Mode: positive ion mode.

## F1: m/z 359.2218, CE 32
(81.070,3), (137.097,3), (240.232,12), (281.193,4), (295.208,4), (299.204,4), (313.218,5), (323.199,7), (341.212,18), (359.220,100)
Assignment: Composition C22H31O4+; not identified further. Estimated probability 1.00. Retention 742 s.
Structure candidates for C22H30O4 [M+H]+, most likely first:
Canrenoic acid, CC12CCC(=O)C=C1C=CC1C2CCC2(C)C1CCC2(O)CCC(=O)O: 26%
CC12CCC(=O)CC1C(=O)CC1C2CCC2(C)C1CCC21CCC(=O)O1: 8%
CC12CCC(=O)CC1CCC1C2CCC2(C)C1CCC2(O)C#CC(=O)O: 5%
other: 61%
Peaks:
m/z 81.070 C6H9+
m/z 137.097 C9H13O+
m/z 341.212 C22H29O3+ (loss of H2O)
m/z 359.220 C22H31O4+ precursor

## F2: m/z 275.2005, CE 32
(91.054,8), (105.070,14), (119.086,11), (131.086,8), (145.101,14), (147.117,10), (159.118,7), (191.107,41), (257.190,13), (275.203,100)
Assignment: No annotation. Retention 742 s.

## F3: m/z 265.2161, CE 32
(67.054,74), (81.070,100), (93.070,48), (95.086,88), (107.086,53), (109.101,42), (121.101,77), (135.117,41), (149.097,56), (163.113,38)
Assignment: No annotation. Retention 744 s.

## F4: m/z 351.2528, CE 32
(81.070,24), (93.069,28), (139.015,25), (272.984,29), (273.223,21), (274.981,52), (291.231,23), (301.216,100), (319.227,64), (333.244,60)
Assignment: Composition C21H35O4+; not identified further. Estimated probability 1.00. Retention 744 s.
Peaks:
m/z 81.070 C6H9+
m/z 93.069 C7H9+
m/z 291.231 C19H31O2+ (loss of C2H4O2)
m/z 301.216 C20H29O2+ (loss of CH6O2)
m/z 319.227 C20H31O3+ (loss of CH4O)

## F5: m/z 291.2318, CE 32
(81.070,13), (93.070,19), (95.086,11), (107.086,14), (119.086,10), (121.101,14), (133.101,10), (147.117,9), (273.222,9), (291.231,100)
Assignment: Composition C19H31O2+; not identified further. Likely class: Fatty Acyls. Estimated probability 1.00. Retention 744 s.
Peaks:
m/z 81.070 C6H9+
m/z 93.070 C7H9+
m/z 95.086 C7H11+
m/z 107.086 C8H11+
m/z 119.086 C9H11+
m/z 121.101 C9H13+
m/z 133.101 C10H13+
m/z 147.117 C11H15+
m/z 273.222 C19H29O+ (loss of H2O)
m/z 291.231 C19H31O2+ precursor

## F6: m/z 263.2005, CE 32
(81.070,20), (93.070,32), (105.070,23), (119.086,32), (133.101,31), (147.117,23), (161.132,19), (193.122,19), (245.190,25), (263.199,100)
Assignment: Composition C17H27O2+; not identified further. Estimated probability 1.00. Retention 744 s.
Peaks:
m/z 81.070 C6H9+
m/z 93.070 C7H9+
m/z 105.070 C8H9+
m/z 119.086 C9H11+
m/z 133.101 C10H13+
m/z 147.117 C11H15+
m/z 161.132 C12H17+
m/z 193.122 C12H17O2+ (loss of C5H10)
m/z 245.190 C17H25O+ (loss of H2O)
m/z 263.199 C17H27O2+ precursor

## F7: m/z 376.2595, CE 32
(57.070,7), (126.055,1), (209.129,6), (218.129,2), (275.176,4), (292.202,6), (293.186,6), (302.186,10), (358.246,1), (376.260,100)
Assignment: Composition C21H34N3O3+; not identified further. Likely class: Benzene and substituted derivatives. Estimated probability 0.97. Retention 746 s.
Peaks:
m/z 57.070 C4H9+
m/z 126.055 C6H8NO2+
m/z 209.129 C11H17N2O2+
m/z 218.129 C12H16N3O+
m/z 275.176 C16H23N2O2+
m/z 292.202 C16H26N3O2+ (loss of C5H8O)
m/z 293.186 C16H25N2O3+ (loss of C5H9N)
m/z 302.186 C17H24N3O2+ (loss of C4H10O)
m/z 376.260 C21H34N3O3+ precursor

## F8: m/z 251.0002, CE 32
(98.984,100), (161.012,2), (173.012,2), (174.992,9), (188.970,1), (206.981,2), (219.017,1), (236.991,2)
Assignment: Likely formula C6H13Cl2O4P ([M+H]+, ion C6H14Cl2O4P+). Likely class: Organic phosphoric acids and derivatives. Estimated probability 0.95. Retention 746 s.
Structure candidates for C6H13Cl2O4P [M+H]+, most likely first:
Bis-(1-chloro-2-propyl) phosphate, CC(CCl)OP(=O)(O)OC(C)CCl: 48%
other: 52%

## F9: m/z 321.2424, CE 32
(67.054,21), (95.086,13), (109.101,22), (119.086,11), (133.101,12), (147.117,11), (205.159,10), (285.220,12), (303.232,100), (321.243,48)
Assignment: Composition C20H33O3+; not identified further. Estimated probability 1.00. Retention 749 s.
Peaks:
m/z 67.054 C5H7+
m/z 95.086 C7H11+
m/z 109.101 C8H13+
m/z 119.086 C9H11+
m/z 133.101 C10H13+
m/z 147.117 C11H15+
m/z 205.159 C14H21O+
m/z 303.232 C20H31O2+ (loss of H2O)
m/z 321.243 C20H33O3+ precursor

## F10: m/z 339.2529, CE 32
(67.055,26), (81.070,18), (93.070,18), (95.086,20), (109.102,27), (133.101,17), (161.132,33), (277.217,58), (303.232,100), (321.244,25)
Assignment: Composition C20H35O4+; not identified further. Estimated probability 1.00. Retention 749 s.
Peaks:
m/z 67.055 C5H7+
m/z 81.070 C6H9+
m/z 93.070 C7H9+
m/z 95.086 C7H11+
m/z 109.102 C8H13+
m/z 133.101 C10H13+
m/z 161.132 C12H17+
m/z 277.217 C18H29O2+ (loss of C2H6O2)
m/z 303.232 C20H31O2+ (loss of 2 H2O)

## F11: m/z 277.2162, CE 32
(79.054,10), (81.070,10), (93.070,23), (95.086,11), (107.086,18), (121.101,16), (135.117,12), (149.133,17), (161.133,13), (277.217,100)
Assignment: Composition C18H29O2+; not identified further. Estimated probability 1.00. Retention 749 s.
Peaks:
m/z 79.054 C6H7+
m/z 81.070 C6H9+
m/z 93.070 C7H9+
m/z 95.086 C7H11+
m/z 107.086 C8H11+
m/z 121.101 C9H13+
m/z 135.117 C10H15+
m/z 149.133 C11H17+
m/z 161.133 C12H17+
m/z 277.217 C18H29O2+ precursor

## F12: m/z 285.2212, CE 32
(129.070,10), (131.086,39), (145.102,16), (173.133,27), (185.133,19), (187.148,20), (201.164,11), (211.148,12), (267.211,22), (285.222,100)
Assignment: Composition C20H29O+; not identified further. Likely class: Fatty Acyls. Estimated probability 1.00. Retention 749 s.
Peaks:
m/z 129.070 C10H9+
m/z 131.086 C10H11+
m/z 145.102 C11H13+
m/z 173.133 C13H17+
m/z 185.133 C14H17+
m/z 187.148 C14H19+ (loss of C6H10O)
m/z 201.164 C15H21+ (loss of C5H8O)
m/z 211.148 C16H19+ (loss of C4H10O)
m/z 267.211 C20H27+ (loss of H2O)
m/z 285.222 C20H29O+ precursor

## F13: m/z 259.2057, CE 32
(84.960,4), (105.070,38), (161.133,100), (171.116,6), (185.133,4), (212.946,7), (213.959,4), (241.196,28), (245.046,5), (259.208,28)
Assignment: Composition C18H27O+; not identified further. Estimated probability 0.99. Retention 750 s.
Peaks:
m/z 105.070 C8H9+
m/z 161.133 C12H17+ (loss of C6H10O)
m/z 171.116 C13H15+ (loss of C5H12O)
m/z 185.133 C14H17+ (loss of C4H10O)
m/z 241.196 C18H25+ (loss of H2O)
m/z 259.208 C18H27O+ precursor

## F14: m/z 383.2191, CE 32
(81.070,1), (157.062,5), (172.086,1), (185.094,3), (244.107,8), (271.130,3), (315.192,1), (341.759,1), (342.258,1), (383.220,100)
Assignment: Likely formula C22H32O4 ([M+Na]+, ion C22H32NaO4+). Estimated probability 0.92. Retention 751 s.
Structure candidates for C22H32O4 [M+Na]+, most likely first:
Iloprost, CC#CCC(C)C(O)C=CC1C(O)CC2CC(=CCCCC(=O)O)CC21: 27%
CCC=CCC(O)CC=C1C(=O)C=CC1(C)CC=CCCCC(=O)OC: 8%
CC#CCCC(C)(O)C=CC1C(C)CC(=O)C1CC=CCCCC(=O)O: 6%
CC#CCC(C)C(O)C=CC1C(C)CC(=O)C1CC=CCCCC(=O)O: 4%
other: 55%
Peaks:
m/z 81.070 C6H9+
m/z 157.062 C9H10NaO+
m/z 172.086 C10H13NaO+•
m/z 185.094 C11H14NaO+
m/z 244.107 C13H17NaO3+•
m/z 271.130 C15H20NaO3+
m/z 383.220 C22H32NaO4+ precursor

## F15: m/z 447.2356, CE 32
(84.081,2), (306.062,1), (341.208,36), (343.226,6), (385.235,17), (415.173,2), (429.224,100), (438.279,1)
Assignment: Likely formula C23H36O7 ([M+Na]+, ion C23H36NaO7+). Estimated probability 0.94. Retention 756 s.
Peaks:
m/z 341.208 C20H30NaO3+
m/z 343.226 C22H31O3+
m/z 385.235 C22H34NaO4+ (loss of CH2O3)
m/z 429.224 C23H34NaO6+ (loss of H2O)

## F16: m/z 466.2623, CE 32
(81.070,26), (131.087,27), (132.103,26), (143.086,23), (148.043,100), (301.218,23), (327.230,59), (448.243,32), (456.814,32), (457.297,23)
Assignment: Composition C25H40NO5S+; not identified further. Estimated probability 0.96. Retention 757 s.
Peaks:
m/z 81.070 C6H9+
m/z 131.087 C10H11+
m/z 132.103 C6H14NO2+
m/z 143.086 C11H11+
m/z 148.043 C5H10NO2S+
m/z 301.218 C20H29O2+

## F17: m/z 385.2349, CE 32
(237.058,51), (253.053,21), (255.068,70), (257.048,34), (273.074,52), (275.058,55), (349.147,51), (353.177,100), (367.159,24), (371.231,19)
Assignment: Unassigned. Retention 759 s.

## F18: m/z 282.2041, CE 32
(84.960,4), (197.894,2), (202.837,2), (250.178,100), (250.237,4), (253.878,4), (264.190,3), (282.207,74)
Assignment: No annotation. Retention 760 s.

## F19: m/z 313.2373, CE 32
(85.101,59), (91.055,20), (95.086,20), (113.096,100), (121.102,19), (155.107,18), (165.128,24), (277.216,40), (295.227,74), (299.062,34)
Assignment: Composition C18H33O4+; not identified further. Estimated probability 0.99. Retention 760 s.
Peaks:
m/z 85.101 C6H13+
m/z 91.055 C7H7+
m/z 95.086 C7H11+
m/z 113.096 C7H13O+
m/z 121.102 C9H13+
m/z 155.107 C9H15O2+
m/z 165.128 C11H17O+
m/z 277.216 C18H29O2+ (loss of 2 H2O)
m/z 295.227 C18H31O3+ (loss of H2O)

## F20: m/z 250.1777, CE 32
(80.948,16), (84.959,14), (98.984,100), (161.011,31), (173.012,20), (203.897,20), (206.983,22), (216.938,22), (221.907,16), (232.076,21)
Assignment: No confident match or formula. Retention 761 s.

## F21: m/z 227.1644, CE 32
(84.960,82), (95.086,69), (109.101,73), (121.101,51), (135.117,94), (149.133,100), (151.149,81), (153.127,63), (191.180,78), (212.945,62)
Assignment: Likely formula C13H22O3 ([M+H]+, ion C13H23O3+). Estimated probability 0.90. Retention 762 s.
Peaks:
m/z 95.086 C7H11+
m/z 109.101 C8H13+
m/z 121.101 C9H13+
m/z 135.117 C10H15+ (loss of C3H8O3)
m/z 149.133 C11H17+ (loss of C2H6O3)
m/z 151.149 C11H19+ (loss of C2H4O3)
m/z 153.127 C10H17O+ (loss of C3H6O2)

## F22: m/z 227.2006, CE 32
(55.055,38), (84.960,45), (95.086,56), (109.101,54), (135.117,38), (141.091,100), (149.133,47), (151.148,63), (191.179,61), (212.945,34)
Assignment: Likely formula C14H26O2 ([M+H]+, ion C14H27O2+). Estimated probability 0.95. Retention 763 s.
Peaks:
m/z 55.055 C4H7+
m/z 95.086 C7H11+
m/z 109.101 C8H13+
m/z 141.091 C8H13O2+ (loss of C6H14)
m/z 149.133 C11H17+ (loss of C3H10O2)
m/z 151.148 C11H19+ (loss of C3H8O2)
m/z 191.179 C14H23+ (loss of 2 H2O)

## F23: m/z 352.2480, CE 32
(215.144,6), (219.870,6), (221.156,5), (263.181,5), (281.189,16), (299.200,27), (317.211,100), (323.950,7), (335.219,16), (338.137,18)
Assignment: Composition C20H34NO4+; not identified further. Estimated probability 0.99. Retention 764 s.
Peaks:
m/z 299.200 C20H27O2+ (loss of 2 H2O + NH3)
m/z 317.211 C20H29O3+ (loss of H2O + NH3)

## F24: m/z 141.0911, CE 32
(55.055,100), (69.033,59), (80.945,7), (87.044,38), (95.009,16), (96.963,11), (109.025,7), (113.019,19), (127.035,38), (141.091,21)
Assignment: Composition C8H13O2+; not identified further. Estimated probability 1.00. Retention 764 s.
Peaks:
m/z 55.055 C4H7+ (loss of C4H6O2)
m/z 69.033 C4H5O+ (loss of C4H8O)
m/z 87.044 C4H7O2+ (loss of C4H6)
m/z 141.091 C8H13O2+ precursor

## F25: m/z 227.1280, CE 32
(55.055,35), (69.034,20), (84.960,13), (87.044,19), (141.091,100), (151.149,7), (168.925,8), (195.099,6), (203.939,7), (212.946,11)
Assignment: Likely formula C12H18O4 ([M+H]+, ion C12H19O4+). Estimated probability 0.92. Retention 764 s.
Structure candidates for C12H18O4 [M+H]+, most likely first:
1,3-Butyleneglycol dimethacrylate, C=C(C)C(=O)OCCC(C)OC(=O)C(=C)C: 34%
Butane-1,4-diyl bis(2-methylprop-2-enoate), C=C(C)C(=O)OCCCCOC(=O)C(=C)C: 27%
4-but-3-enoyloxybutyl but-3-enoate, C=CCC(=O)OCCCCOC(=O)CC=C: 6%
[3-[(E)-but-2-enoyl]oxy-2-methylpropyl] (E)-but-2-enoate, CC=CC(=O)OCC(C)COC(=O)C=CC: 5%
other: 28%
Peaks:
m/z 55.055 C4H7+
m/z 69.034 C4H5O+
m/z 87.044 C4H7O2+
m/z 141.091 C8H13O2+ (loss of C4H6O2)

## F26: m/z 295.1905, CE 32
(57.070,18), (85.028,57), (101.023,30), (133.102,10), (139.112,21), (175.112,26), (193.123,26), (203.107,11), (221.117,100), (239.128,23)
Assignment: Likely formula C17H26O4 ([M+H]+, ion C17H27O4+). Estimated probability 0.88. Retention 765 s.
Peaks:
m/z 57.070 C4H9+
m/z 85.028 C4H5O2+
m/z 101.023 C4H5O3+
m/z 133.102 C10H13+
m/z 139.112 C9H15O+
m/z 175.112 C12H15O+
m/z 193.123 C12H17O2+
m/z 221.117 C13H17O3+ (loss of C4H10O)
m/z 239.128 C13H19O4+ (loss of C4H8)

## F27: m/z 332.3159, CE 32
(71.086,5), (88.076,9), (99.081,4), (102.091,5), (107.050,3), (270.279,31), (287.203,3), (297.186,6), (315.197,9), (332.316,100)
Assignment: Composition C19H42NO3+; not identified further. Estimated probability 0.97. Retention 765 s.
Peaks:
m/z 71.086 C5H11+
m/z 99.081 C6H11O+
m/z 270.279 C17H36NO+ (loss of C2H6O2)
m/z 332.316 C19H42NO3+ precursor

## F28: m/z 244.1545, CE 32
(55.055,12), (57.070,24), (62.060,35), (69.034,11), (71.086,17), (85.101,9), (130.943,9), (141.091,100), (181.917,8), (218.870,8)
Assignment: Composition C12H22NO4+; not identified further. Estimated probability 0.95. Retention 765 s.
Peaks:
m/z 55.055 C4H7+
m/z 57.070 C4H9+
m/z 69.034 C4H5O+
m/z 71.086 C5H11+
m/z 85.101 C6H13+
m/z 141.091 C8H13O2+

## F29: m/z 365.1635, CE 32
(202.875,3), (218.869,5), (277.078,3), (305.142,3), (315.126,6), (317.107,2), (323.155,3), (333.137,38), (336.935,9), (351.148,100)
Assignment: Not annotated. Retention 766 s.

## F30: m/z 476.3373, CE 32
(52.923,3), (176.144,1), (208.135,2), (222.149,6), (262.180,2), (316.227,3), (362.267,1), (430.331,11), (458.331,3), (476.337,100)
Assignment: Composition C28H46NO5+; not identified further. Estimated probability 0.93. Retention 766 s.
Peaks:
m/z 176.144 C12H18N+
m/z 222.149 C13H20NO2+
m/z 262.180 C16H24NO2+
m/z 316.227 C20H30NO2+
m/z 430.331 C27H44NO3+ (loss of CH2O2)
m/z 476.337 C28H46NO5+ precursor

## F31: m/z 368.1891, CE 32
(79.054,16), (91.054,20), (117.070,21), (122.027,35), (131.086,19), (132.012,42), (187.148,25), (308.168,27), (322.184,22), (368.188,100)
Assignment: Likely formula C19H29NO4S ([M+H]+, ion C19H30NO4S+). Estimated probability 0.88. Retention 768 s.
Peaks:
m/z 79.054 C6H7+
m/z 91.054 C7H7+
m/z 117.070 C9H9+
m/z 122.027 C3H8NO2S+
m/z 131.086 C10H11+
m/z 132.012 C4H6NO2S+
m/z 187.148 C14H19+
m/z 308.168 C17H26NO2S+ (loss of C2H4O2)
m/z 322.184 C18H28NO2S+ (loss of CH2O2)
m/z 368.188 C19H30NO4S+ precursor

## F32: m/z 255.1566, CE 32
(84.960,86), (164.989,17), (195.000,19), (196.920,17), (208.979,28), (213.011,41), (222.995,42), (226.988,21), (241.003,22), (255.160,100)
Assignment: No annotation. Retention 768 s.

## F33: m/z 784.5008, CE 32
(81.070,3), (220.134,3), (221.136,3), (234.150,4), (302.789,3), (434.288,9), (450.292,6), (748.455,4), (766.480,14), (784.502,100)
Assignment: Not annotated. Retention 769 s.

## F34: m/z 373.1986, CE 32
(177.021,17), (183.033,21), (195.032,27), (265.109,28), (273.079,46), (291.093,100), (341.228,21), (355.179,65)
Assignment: Not annotated. Retention 769 s.

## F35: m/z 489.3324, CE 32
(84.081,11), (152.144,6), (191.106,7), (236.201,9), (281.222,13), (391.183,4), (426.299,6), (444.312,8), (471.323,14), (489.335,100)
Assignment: Ion formula probably C28H45N2O5+. Estimated probability 0.82. Retention 770 s.
Peaks:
m/z 84.081 C5H10N+
m/z 152.144 C10H18N+
m/z 236.201 C15H26NO+
m/z 281.222 C16H29N2O2+
m/z 444.312 C27H42NO4+ (loss of CH3NO)
m/z 471.323 C28H43N2O4+ (loss of H2O)
m/z 489.335 C28H45N2O5+ precursor

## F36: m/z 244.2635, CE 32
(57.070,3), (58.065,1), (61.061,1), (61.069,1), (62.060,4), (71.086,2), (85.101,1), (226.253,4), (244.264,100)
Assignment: Likely formula C15H33NO ([M+H]+, ion C15H34NO+). Estimated probability 0.94. Retention 771 s.
Structure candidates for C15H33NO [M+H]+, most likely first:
2-(tridecan-2-ylamino)ethanol, CCCCCCCCCCCC(C)NCCO: 15%
other: 85%
Peaks:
m/z 57.070 C4H9+
m/z 58.065 C3H8N+
m/z 62.060 C2H8NO+
m/z 71.086 C5H11+
m/z 85.101 C6H13+
m/z 226.253 C15H32N+ (loss of H2O)
m/z 244.264 C15H34NO+ precursor

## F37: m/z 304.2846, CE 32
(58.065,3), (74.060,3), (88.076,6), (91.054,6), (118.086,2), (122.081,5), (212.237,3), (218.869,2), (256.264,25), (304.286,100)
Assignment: Composition C17H38NO3+; not identified further. Likely class: Organonitrogen compounds. Estimated probability 0.98. Retention 772 s.
Peaks:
m/z 58.065 C3H8N+
m/z 74.060 C3H8NO+
m/z 88.076 C4H10NO+
m/z 91.054 C7H7+
m/z 118.086 C5H12NO2+
m/z 122.081 C4H12NO3+
m/z 212.237 C14H30N+ (loss of C3H8O3)
m/z 256.264 C16H34NO+ (loss of CH4O2)
m/z 304.286 C17H38NO3+ precursor

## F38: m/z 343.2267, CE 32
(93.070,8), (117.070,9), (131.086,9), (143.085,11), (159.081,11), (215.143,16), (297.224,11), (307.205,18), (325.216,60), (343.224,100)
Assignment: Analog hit: Prostaglandin E2 | CCCCCC(O)C=CC1C(O)CC(=O)C1CC=CCCCC(=O)O | [M+H-2H2O]+ | delta +26.0157 | +C2H2. 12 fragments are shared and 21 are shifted. Ion formula C22H31O3+. Likely change: C2H2 more (two carbons and a double bond). The link is tentative. Retention 777 s.
Peaks:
m/z 93.070 C7H9+
m/z 117.070 C9H9+
m/z 131.086 C10H11+
m/z 143.085 C11H11+
m/z 159.081 C11H11O+
m/z 215.143 C15H19O+
m/z 307.205 C22H27O+ (loss of 2 H2O)
m/z 325.216 C22H29O2+ (loss of H2O)
m/z 343.224 C22H31O3+ precursor

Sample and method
Species: Homo sapiens
Instrument: Thermo Q Exactive HF-X Orbitrap
Sample: birth outcome: Not-live birth; material: seminal plasma; clinical group: low semen quality; chromatography: Reversed phase; Acquity UPLC HSS T3 C18 (100 x 2.1mm, 1.8um); seminal quality: LSQ
Data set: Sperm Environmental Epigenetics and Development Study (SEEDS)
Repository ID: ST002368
